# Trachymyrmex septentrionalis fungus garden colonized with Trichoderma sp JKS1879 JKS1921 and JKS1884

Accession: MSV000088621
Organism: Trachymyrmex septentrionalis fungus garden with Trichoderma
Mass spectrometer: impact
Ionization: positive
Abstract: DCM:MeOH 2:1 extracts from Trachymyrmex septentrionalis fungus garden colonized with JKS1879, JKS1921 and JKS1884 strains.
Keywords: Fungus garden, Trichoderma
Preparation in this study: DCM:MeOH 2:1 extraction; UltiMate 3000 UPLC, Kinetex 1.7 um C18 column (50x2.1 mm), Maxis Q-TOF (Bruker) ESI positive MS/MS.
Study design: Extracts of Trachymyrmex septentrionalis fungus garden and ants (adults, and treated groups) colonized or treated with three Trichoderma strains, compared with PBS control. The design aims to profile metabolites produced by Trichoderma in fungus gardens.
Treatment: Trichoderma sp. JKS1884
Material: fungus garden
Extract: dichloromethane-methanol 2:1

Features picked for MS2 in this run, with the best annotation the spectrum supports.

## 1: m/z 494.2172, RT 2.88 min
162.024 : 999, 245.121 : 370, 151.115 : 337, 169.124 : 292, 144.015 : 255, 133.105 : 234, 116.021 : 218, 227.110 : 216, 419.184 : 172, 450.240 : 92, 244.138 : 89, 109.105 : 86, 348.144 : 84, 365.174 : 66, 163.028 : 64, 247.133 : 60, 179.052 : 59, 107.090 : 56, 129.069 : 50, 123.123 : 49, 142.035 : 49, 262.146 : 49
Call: Fragments: 245.121 C12H21O3S+, 169.124 C10H17O2+, 144.015 CH6NO7+, 133.105 C7H17S+. C20H36N3O9S+; most likely C20H35N3O9S as [M+H]+. No structure assigned. Likely class: Carboxylic acids and derivatives.
Candidates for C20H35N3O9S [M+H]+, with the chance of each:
NC(CCC(=O)NC(CSC(CCCCCCCO)CC(=O)O)C(=O)NCC(=O)O)C(=O)O (in silico): 0.18
none of these: 0.82

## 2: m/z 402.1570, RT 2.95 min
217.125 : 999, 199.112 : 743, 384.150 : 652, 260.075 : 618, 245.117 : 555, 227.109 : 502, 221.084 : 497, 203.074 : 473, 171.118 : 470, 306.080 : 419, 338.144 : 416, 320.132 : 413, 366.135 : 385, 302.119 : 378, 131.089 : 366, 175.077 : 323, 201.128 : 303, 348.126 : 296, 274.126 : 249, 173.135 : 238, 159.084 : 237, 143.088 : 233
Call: Assigned ions: 384.150 C18H26NO6S+, 217.125 C14H17O2+, 199.112 C14H15O+. C18H28NO7S+; most likely C18H27NO7S as [M+H]+. No structure assigned.

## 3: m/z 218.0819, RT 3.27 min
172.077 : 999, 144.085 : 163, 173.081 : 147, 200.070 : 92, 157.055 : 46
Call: Fragments: 200.070 C12H10NO2+, 172.077 C11H10NO+. C12H12NO3+; most likely C12H11NO3 as [M+H]+. No structure assigned.

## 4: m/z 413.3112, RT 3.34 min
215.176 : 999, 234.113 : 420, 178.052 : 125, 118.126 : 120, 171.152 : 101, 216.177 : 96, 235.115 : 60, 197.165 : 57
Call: Fragments: 215.176 C11H23N2O2+, 197.165 C11H21N2O+, 178.052 C9H8NO3+. C21H41N4O4+; most likely C21H40N4O4 as [M+H]+. No structure assigned.

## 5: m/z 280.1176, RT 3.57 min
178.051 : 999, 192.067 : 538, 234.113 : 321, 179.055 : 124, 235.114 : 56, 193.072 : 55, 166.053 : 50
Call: Peaks explained: 192.067 C10H10NO3+, 178.051 C9H8NO3+. C14H18NO5+; most likely C14H17NO5 as [M+H]+. No structure assigned. Likely class: Carboxylic acids and derivatives.
Candidates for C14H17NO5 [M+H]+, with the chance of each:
CC(C)CC(C(=O)O)N1Cc2c(O)cc(O)cc2C1=O (in silico): 0.22
none of these: 0.78

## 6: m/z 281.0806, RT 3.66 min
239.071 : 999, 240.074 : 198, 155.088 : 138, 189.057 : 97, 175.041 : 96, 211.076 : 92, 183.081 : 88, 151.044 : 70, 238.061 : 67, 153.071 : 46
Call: Best ion formula, uncertain: C17H13O4+.

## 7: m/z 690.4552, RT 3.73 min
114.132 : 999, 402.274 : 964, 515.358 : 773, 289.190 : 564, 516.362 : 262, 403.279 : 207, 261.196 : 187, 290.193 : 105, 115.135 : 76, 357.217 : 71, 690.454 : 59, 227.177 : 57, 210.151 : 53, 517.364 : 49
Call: Not annotated.

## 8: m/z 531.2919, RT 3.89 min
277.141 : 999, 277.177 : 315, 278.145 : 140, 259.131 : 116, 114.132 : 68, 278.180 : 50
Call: Main product ions: 277.177 C15H26NaO3+, 277.141 C14H22NaO4+, 259.131 C14H20NaO3+. The ion is C28H44NaO8+.

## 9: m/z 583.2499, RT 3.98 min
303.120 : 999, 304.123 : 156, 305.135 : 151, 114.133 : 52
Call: The ion is C30H40NaO10+.

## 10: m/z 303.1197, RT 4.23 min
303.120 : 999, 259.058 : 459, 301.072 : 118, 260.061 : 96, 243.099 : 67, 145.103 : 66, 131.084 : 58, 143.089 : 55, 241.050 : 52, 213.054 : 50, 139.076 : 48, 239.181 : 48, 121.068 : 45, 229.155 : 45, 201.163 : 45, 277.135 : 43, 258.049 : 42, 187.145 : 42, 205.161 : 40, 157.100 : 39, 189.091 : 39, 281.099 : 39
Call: Main product ions: 259.058 C12H12NaO5+, 243.099 C13H16NaO3+, 213.054 C11H10NaO3+, 145.103 C11H13+, 139.076 C8H11O2+. The ion is C15H20NaO5+.

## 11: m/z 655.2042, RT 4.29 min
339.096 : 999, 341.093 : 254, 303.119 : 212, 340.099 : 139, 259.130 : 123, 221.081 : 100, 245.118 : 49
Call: Fragment formulas: 303.119 C24H15+, 259.130 C14H20NaO3+. The ion is C30H42Cl2NaO10+.

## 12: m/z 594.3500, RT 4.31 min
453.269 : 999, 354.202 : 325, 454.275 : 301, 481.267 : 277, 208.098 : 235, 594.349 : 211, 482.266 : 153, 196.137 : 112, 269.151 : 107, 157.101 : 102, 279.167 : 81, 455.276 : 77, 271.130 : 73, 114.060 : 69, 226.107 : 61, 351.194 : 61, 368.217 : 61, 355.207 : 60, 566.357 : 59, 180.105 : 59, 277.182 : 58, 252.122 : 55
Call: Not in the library, but it fragments like Destruxin E2 (CC(C)C1NC(=O)C2CCCN2C(=O)C(CC2CO2)OC(=O)CCNC(=O)C(C)N(C)C(=O)C(C(C)C)N(C)C1=O) offset by +14.0157 = +CH2. So [M+H]+ of C29H47N5O8. Probably one more CH2 (methylated form or homolog); the site is not known. The link is tentative.
